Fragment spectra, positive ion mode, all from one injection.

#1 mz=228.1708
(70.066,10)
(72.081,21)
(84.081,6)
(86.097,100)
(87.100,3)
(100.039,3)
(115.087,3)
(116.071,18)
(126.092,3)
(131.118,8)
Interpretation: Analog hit: Leucylproline | CC(C)CC(N)C(=O)N1CCCC1C(=O)O | [M+H]+ | delta -0.9840 | +HN -O. 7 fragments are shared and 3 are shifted. That gives C11H21N3O2 ([M+H]+). Suggests O replaced by NH (such as acid to amide). Treat the relationship as a lead only. tR 1.1 min.
Annotated peaks: 131.118 C6H15N2O+; 116.071 C5H10NO2+; 115.087 C5H11N2O+; 86.097 C5H12N+; 84.081 C5H10N+; 72.081 C4H10N+; 70.066 C4H8N+

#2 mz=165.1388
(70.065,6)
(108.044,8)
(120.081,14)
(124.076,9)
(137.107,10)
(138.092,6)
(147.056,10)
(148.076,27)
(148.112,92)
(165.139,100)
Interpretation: Ion formula C10H17N2+; adduct and structure open. (p = 0.97). tR 1.2 min.
Annotated peaks: 165.139 precursor; 148.112 C10H14N+; 137.107 C8H13N2+; 120.081 C8H10N+; 70.065 C4H8N+

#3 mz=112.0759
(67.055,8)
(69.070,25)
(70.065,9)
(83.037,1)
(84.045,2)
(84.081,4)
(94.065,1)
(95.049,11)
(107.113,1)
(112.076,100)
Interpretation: Ion formula C6H10NO+; adduct and structure open. (p = 1.00). tR 1.2 min.
Annotated peaks: 112.076 precursor; 95.049 C6H7O+; 94.065 C6H8N+; 84.081 C5H10N+; 84.045 C4H6NO+; 70.065 C4H8N+; 69.070 C5H9+; 67.055 C5H7+

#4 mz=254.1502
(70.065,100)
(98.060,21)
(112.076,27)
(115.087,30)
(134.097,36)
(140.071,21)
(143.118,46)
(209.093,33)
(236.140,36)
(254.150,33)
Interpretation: C12H20N3O3+; most likely C12H19N3O3 as [M+H]+. No structure assigned. (p = 0.86). tR 1.2 min.
Annotated peaks: 254.150 precursor; 236.140 C12H18N3O2+; 209.093 C10H13N2O3+; 143.118 C7H15N2O+; 140.071 C7H10NO2+; 134.097 C9H12N+; 115.087 C5H11N2O+; 112.076 C6H10NO+; 98.060 C5H8NO+; 70.065 C4H8N+

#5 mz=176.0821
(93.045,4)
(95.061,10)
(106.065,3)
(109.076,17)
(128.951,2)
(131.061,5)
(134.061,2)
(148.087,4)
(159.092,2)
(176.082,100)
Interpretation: Ion formula C9H10N3O+; adduct and structure open. (p = 0.98). tR 1.2 min.
Annotated peaks: 176.082 precursor; 148.087 C8H10N3+; 134.061 C8H8NO+; 131.061 C8H7N2+; 109.076 C6H9N2+; 106.065 C7H8N+; 95.061 C5H7N2+; 93.045 C5H5N2+

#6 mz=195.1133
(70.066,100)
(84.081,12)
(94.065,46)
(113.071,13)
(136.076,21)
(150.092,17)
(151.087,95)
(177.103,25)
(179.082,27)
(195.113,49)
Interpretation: C10H15N2O2+; most likely C10H14N2O2 as [M+H]+. No structure assigned. (p = 0.83). tR 1.2 min.
Structure candidates for C10H14N2O2 [M+H]+, most likely first: 9% Laccarin, CC(O)=C1C(O)=NC2C1=NCCC2C; 9% O=C1C2CCCN2C(=O)C2CCCN12; 82% something else
Annotated peaks: 195.113 precursor; 179.082 C9H11N2O2+; 177.103 C10H13N2O+; 151.087 C8H11N2O+; 150.092 C9H12NO+; 136.076 C8H10NO+; 113.071 C5H9N2O+; 94.065 C6H8N+; 84.081 C5H10N+; 70.066 C4H8N+

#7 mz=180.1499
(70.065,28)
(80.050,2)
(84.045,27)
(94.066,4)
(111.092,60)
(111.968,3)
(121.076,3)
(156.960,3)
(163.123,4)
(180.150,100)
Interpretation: Ion formula C10H18N3+; adduct and structure open. (p = 0.99). tR 0.9 min.
Annotated peaks: 180.150 precursor; 163.123 C10H15N2+; 121.076 C7H9N2+; 111.092 C6H11N2+; 94.066 C6H8N+; 70.065 C4H8N+

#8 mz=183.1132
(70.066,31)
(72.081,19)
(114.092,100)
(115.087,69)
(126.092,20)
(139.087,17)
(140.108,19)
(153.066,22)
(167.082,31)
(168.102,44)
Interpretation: Best ion formula, uncertain: C9H15N2O2+. (p = 0.65). tR 1.2 min.
Annotated peaks: 167.082 C8H11N2O2+; 153.066 C7H9N2O2+; 140.108 C8H14NO+; 139.087 C7H11N2O+; 126.092 C7H12NO+; 115.087 C5H11N2O+; 114.092 C6H12NO+; 72.081 C4H10N+; 70.066 C4H8N+

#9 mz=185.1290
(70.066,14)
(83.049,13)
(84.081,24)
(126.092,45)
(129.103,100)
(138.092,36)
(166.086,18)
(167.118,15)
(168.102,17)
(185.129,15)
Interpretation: Ion formula C9H17N2O2+; adduct and structure open. (p = 0.99). tR 1.3 min.
Annotated peaks: 185.129 precursor; 168.102 C9H14NO2+; 167.118 C9H15N2O+; 138.092 C8H12NO+; 129.103 C6H13N2O+; 126.092 C7H12NO+; 84.081 C5H10N+; 83.049 C5H7O+; 70.066 C4H8N+

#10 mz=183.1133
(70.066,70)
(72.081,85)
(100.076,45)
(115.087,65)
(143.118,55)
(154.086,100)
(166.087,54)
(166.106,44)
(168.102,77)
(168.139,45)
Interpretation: Best ion formula, uncertain: C9H15N2O2+. (p = 0.67). tR 1.0 min.
Annotated peaks: 166.087 C9H12NO2+; 154.086 C8H12NO2+; 115.087 C5H11N2O+; 100.076 C5H10NO+; 72.081 C4H10N+; 70.066 C4H8N+

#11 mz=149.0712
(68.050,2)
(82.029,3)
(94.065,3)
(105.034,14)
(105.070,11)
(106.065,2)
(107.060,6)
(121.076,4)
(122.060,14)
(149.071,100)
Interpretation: Ion formula C8H9N2O+; adduct and structure open. (p = 0.96). tR 1.2 min.
Annotated peaks: 149.071 precursor; 122.060 C7H8NO+; 121.076 C7H9N2+; 107.060 C6H7N2+; 106.065 C7H8N+; 105.034 C7H5O+; 94.065 C6H8N+; 82.029 C4H4NO+; 68.050 C4H6N+

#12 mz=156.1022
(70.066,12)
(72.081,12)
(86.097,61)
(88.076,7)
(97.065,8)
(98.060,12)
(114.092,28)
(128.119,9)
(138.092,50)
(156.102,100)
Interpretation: Ion formula C8H14NO2+; adduct and structure open. (p = 1.00). tR 1.0 min.
Annotated peaks: 156.102 precursor; 138.092 C8H12NO+; 114.092 C6H12NO+; 98.060 C5H8NO+; 97.065 C6H9O+; 88.076 C4H10NO+; 86.097 C5H12N+; 72.081 C4H10N+; 70.066 C4H8N+

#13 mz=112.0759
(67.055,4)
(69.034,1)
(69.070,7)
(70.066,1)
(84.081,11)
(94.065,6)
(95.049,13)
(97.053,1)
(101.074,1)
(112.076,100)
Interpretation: Ion formula C6H10NO+; adduct and structure open. (p = 1.00). tR 1.1 min.
Annotated peaks: 112.076 precursor; 95.049 C6H7O+; 94.065 C6H8N+; 84.081 C5H10N+; 70.066 C4H8N+; 69.070 C5H9+; 69.034 C4H5O+; 67.055 C5H7+

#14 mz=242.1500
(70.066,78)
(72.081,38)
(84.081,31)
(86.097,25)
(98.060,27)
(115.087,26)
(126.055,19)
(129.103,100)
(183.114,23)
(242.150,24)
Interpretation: Ion formula C11H20N3O3+; adduct and structure open. (p = 0.91). tR 1.0 min.
Annotated peaks: 242.150 precursor; 183.114 C9H15N2O2+; 129.103 C6H13N2O+; 126.055 C6H8NO2+; 115.087 C5H11N2O+; 98.060 C5H8NO+; 86.097 C5H12N+; 84.081 C5H10N+; 72.081 C4H10N+; 70.066 C4H8N+

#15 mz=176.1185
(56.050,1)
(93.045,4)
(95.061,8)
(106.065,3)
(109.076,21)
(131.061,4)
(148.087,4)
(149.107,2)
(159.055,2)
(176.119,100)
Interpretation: Ion formula C10H14N3+; adduct and structure open. (p = 0.96). tR 1.2 min.
Annotated peaks: 176.119 precursor; 149.107 C9H13N2+; 148.087 C8H10N3+; 131.061 C8H7N2+; 109.076 C6H9N2+; 106.065 C7H8N+; 95.061 C5H7N2+; 93.045 C5H5N2+; 56.050 C3H6N+

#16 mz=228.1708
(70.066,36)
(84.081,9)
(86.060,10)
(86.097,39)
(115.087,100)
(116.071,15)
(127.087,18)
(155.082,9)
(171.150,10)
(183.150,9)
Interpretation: Ion formula C11H22N3O2+; adduct and structure open. (p = 0.97). tR 1.1 min.
Annotated peaks: 183.150 C10H19N2O+; 171.150 C9H19N2O+; 155.082 C7H11N2O2+; 127.087 C6H11N2O+; 116.071 C5H10NO2+; 115.087 C5H11N2O+; 86.097 C5H12N+; 86.060 C4H8NO+; 84.081 C5H10N+; 70.066 C4H8N+

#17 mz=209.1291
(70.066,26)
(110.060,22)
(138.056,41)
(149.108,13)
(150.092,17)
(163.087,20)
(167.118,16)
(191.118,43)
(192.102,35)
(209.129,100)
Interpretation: Ion formula C11H17N2O2+; adduct and structure open. (p = 0.94). tR 0.9 min.
Annotated peaks: 209.129 precursor; 192.102 C11H14NO2+; 191.118 C11H15N2O+; 167.118 C9H15N2O+; 163.087 C9H11N2O+; 150.092 C9H12NO+; 149.108 C9H13N2+; 138.056 C7H8NO2+; 110.060 C6H8NO+; 70.066 C4H8N+

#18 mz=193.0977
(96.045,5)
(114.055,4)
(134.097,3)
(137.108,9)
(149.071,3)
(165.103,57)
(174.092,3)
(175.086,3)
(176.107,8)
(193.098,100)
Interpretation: Ion formula C10H13N2O2+; adduct and structure open. (p = 0.98). tR 1.1 min.
Annotated peaks: 193.098 precursor; 165.103 C9H13N2O+; 149.071 C8H9N2O+; 137.108 C8H13N2+; 134.097 C9H12N+; 114.055 C5H8NO2+; 96.045 C5H6NO+

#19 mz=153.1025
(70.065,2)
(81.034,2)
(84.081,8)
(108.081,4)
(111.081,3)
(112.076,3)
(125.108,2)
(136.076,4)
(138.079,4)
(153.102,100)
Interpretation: Ion formula C8H13N2O+; adduct and structure open. (p = 1.00). tR 1.3 min.
Annotated peaks: 153.102 precursor; 138.079 C7H10N2O+•; 136.076 C8H10NO+; 125.108 C7H13N2+; 112.076 C6H10NO+; 111.081 C7H11O+; 108.081 C7H10N+; 84.081 C5H10N+; 81.034 C5H5O+; 70.065 C4H8N+

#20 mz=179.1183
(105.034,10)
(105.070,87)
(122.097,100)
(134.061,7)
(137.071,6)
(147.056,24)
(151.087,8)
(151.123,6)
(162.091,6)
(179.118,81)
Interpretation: Ion formula C10H15N2O+; adduct and structure open. Class: Carboxylic acids and derivatives. (p = 1.00). tR 1.3 min.
Annotated peaks: 179.118 precursor; 162.091 C10H12NO+; 151.123 C9H15N2+; 151.087 C8H11N2O+; 137.071 C7H9N2O+; 134.061 C8H8NO+; 122.097 C8H12N+; 105.070 C8H9+; 105.034 C7H5O+

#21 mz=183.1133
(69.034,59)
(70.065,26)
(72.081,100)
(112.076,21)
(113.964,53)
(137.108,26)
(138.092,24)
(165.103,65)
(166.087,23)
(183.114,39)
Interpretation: Ion formula C9H15N2O2+; adduct and structure open. (p = 0.99). tR 1.1 min.
Annotated peaks: 183.114 precursor; 166.087 C9H12NO2+; 165.103 C9H13N2O+; 138.092 C8H12NO+; 137.108 C8H13N2+; 112.076 C6H10NO+; 72.081 C4H10N+; 70.065 C4H8N+; 69.034 C4H5O+

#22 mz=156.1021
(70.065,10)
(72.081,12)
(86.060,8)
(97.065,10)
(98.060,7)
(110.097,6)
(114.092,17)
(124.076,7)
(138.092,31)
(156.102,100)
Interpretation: C8H14NO2+; most likely C8H13NO2 as [M+H]+. No structure assigned. (p = 0.84). tR 1.2 min.
Annotated peaks: 156.102 precursor; 138.092 C8H12NO+; 124.076 C7H10NO+; 114.092 C6H12NO+; 110.097 C7H12N+; 98.060 C5H8NO+; 97.065 C6H9O+; 86.060 C4H8NO+; 72.081 C4H10N+; 70.065 C4H8N+

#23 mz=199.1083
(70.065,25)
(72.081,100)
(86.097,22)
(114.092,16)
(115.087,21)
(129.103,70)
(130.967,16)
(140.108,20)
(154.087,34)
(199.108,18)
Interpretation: Ion formula C9H15N2O3+; adduct and structure open. Class: Carboxylic acids and derivatives. (p = 1.00). tR 1.3 min.
Annotated peaks: 199.108 precursor; 154.087 C8H12NO2+; 140.108 C8H14NO+; 129.103 C6H13N2O+; 115.087 C5H11N2O+; 114.092 C6H12NO+; 86.097 C5H12N+; 72.081 C4H10N+; 70.065 C4H8N+

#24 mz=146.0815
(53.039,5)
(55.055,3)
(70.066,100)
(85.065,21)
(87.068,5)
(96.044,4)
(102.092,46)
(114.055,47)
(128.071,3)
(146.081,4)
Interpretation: Ion formula C6H12NO3+; adduct and structure open. (p = 1.00). tR 1.2 min.
Annotated peaks: 146.081 precursor; 114.055 C5H8NO2+; 102.092 C5H12NO+; 96.044 C5H6NO+; 85.065 C5H9O+; 70.066 C4H8N+; 53.039 C4H5+

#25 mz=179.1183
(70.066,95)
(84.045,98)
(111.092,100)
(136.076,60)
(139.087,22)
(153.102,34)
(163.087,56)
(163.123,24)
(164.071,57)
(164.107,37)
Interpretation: Ion formula C10H15N2O+; adduct and structure open. (p = 0.94). tR 1.0 min.
Annotated peaks: 163.087 C9H11N2O+; 153.102 C8H13N2O+; 139.087 C7H11N2O+; 136.076 C8H10NO+; 111.092 C6H11N2+; 84.045 C4H6NO+; 70.066 C4H8N+

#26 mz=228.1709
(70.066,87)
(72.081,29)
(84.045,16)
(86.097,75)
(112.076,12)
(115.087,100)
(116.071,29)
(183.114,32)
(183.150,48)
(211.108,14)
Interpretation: Ion formula C11H22N3O2+; adduct and structure open. (p = 0.97). tR 1.0 min.
Annotated peaks: 183.150 C10H19N2O+; 183.114 C9H15N2O2+; 116.071 C5H10NO2+; 115.087 C5H11N2O+; 112.076 C6H10NO+; 86.097 C5H12N+; 84.045 C4H6NO+; 72.081 C4H10N+; 70.066 C4H8N+

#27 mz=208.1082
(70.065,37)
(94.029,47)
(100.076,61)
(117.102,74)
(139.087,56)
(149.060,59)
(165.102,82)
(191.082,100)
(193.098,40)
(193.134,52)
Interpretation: Ion formula C10H14N3O2+; adduct and structure open. (p = 0.99). tR 1.3 min.
Annotated peaks: 191.082 C10H11N2O2+; 165.102 C9H13N2O+; 149.060 C9H9O2+; 139.087 C7H11N2O+; 100.076 C5H10NO+; 94.029 C5H4NO+; 70.065 C4H8N+

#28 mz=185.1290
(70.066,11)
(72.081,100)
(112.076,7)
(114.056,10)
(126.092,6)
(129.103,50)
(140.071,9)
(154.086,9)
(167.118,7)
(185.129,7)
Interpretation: Ion formula C9H17N2O2+; adduct and structure open. (p = 0.99). tR 1.1 min.
Annotated peaks: 185.129 precursor; 167.118 C9H15N2O+; 154.086 C8H12NO2+; 140.071 C7H10NO2+; 129.103 C6H13N2O+; 126.092 C7H12NO+; 114.056 C5H8NO2+; 112.076 C6H10NO+; 72.081 C4H10N+; 70.066 C4H8N+

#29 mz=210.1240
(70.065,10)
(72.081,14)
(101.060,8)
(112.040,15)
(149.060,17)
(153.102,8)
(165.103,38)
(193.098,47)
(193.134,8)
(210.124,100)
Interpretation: Ion formula C10H16N3O2+; adduct and structure open. (p = 0.97). tR 1.2 min.
Annotated peaks: 210.124 precursor; 193.098 C10H13N2O2+; 165.103 C9H13N2O+; 153.102 C8H13N2O+; 149.060 C9H9O2+; 112.040 C5H6NO2+; 101.060 C5H9O2+; 72.081 C4H10N+; 70.065 C4H8N+

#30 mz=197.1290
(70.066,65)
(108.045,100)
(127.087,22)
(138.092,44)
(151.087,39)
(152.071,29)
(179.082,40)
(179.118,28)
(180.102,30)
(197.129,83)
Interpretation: Ion formula C10H17N2O2+; adduct and structure open. (p = 0.99). tR 1.3 min.
Annotated peaks: 197.129 precursor; 180.102 C10H14NO2+; 179.118 C10H15N2O+; 152.071 C8H10NO2+; 151.087 C8H11N2O+; 138.092 C8H12NO+; 127.087 C6H11N2O+; 108.045 C6H6NO+; 70.066 C4H8N+

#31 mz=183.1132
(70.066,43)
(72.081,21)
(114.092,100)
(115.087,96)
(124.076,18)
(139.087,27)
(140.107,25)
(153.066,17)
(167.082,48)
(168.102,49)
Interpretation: Best ion formula, uncertain: C9H15N2O2+. (p = 0.65). tR 1.2 min.
Annotated peaks: 167.082 C8H11N2O2+; 153.066 C7H9N2O2+; 140.107 C8H14NO+; 139.087 C7H11N2O+; 124.076 C7H10NO+; 115.087 C5H11N2O+; 114.092 C6H12NO+; 72.081 C4H10N+; 70.066 C4H8N+

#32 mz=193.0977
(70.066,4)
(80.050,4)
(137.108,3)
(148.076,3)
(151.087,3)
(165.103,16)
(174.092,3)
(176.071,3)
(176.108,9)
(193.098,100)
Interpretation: Ion formula C10H13N2O2+; adduct and structure open. (p = 0.90). tR 1.2 min.
Annotated peaks: 193.098 precursor; 176.071 C10H10NO2+; 165.103 C9H13N2O+; 151.087 C8H11N2O+; 148.076 C9H10NO+; 137.108 C8H13N2+; 80.050 C5H6N+; 70.066 C4H8N+

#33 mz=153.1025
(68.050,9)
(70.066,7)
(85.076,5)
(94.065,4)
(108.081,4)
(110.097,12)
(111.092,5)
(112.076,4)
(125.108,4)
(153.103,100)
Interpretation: Ion formula C8H13N2O+; adduct and structure open. (p = 0.99). tR 1.2 min.
Annotated peaks: 153.103 precursor; 125.108 C7H13N2+; 112.076 C6H10NO+; 111.092 C6H11N2+; 110.097 C7H12N+; 108.081 C7H10N+; 94.065 C6H8N+; 85.076 C4H9N2+; 70.066 C4H8N+; 68.050 C4H6N+

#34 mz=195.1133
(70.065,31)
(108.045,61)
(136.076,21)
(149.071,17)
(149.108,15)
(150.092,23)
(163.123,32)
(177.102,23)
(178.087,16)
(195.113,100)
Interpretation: Ion formula C10H15N2O2+; adduct and structure open. (p = 0.94). tR 1.3 min.
Structure candidates for C10H14N2O2 [M+H]+, most likely first: 7% O=C1C2CCCN2C(=O)C2CCCN12; 5% Laccarin, CC(O)=C1C(O)=NC2C1=NCCC2C; 88% something else
Annotated peaks: 195.113 precursor; 178.087 C10H12NO2+; 177.102 C10H13N2O+; 150.092 C9H12NO+; 149.108 C9H13N2+; 149.071 C8H9N2O+; 136.076 C8H10NO+; 108.045 C6H6NO+; 70.065 C4H8N+

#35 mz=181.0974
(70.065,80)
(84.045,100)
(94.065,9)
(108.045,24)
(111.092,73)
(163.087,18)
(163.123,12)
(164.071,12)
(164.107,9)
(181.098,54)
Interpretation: Ion formula C9H13N2O2+; adduct and structure open. (p = 1.00). tR 0.9 min.
Annotated peaks: 181.098 precursor; 164.071 C9H10NO2+; 163.087 C9H11N2O+; 111.092 C6H11N2+; 108.045 C6H6NO+; 94.065 C6H8N+; 84.045 C4H6NO+; 70.065 C4H8N+

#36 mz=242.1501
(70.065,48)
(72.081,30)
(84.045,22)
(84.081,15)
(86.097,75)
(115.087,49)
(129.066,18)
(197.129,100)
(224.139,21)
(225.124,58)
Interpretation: Ion formula C11H20N3O3+; adduct and structure open. (p = 0.98). tR 1.1 min.
Structure candidates for C11H19N3O3 [M+H]+, most likely first: 13% CC(C)CC1NC(=O)C(CCC(N)=O)NC1=O; 87% something else
Annotated peaks: 225.124 C11H17N2O3+; 224.139 C11H18N3O2+; 197.129 C10H17N2O2+; 129.066 C5H9N2O2+; 115.087 C5H11N2O+; 86.097 C5H12N+; 84.081 C5H10N+; 84.045 C4H6NO+; 72.081 C4H10N+; 70.065 C4H8N+

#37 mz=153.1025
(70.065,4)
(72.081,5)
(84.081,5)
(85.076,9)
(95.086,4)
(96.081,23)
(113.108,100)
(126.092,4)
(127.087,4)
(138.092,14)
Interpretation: Best ion formula, uncertain: C8H13N2O+. (p = 0.71). tR 1.2 min.
Annotated peaks: 126.092 C7H12NO+; 96.081 C6H10N+; 95.086 C7H11+; 85.076 C4H9N2+; 84.081 C5H10N+; 72.081 C4H10N+

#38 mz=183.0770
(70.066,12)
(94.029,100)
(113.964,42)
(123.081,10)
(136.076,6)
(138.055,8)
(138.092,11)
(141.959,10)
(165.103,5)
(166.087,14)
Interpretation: C8H11N2O3+; most likely C8H10N2O3 as [M+H]+. No structure assigned. Class: Carboxylic acids and derivatives. (p = 0.93). tR 1.3 min.
Structure candidates for C8H10N2O3 [M+H]+, most likely first: 14% 2-(1H-pyrrole-2-carbonylamino)propanoic acid, CC(NC(=O)c1ccc[nH]1)C(=O)O; 86% something else
Annotated peaks: 138.055 C7H8NO2+; 94.029 C5H4NO+; 70.066 C4H8N+

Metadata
Sample origin: Homo sapiens
Instrument: Q Exactive
Run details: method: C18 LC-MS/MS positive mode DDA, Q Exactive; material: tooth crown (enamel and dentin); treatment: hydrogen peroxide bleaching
Data set: phase 3 300 human teeth samples
Tags: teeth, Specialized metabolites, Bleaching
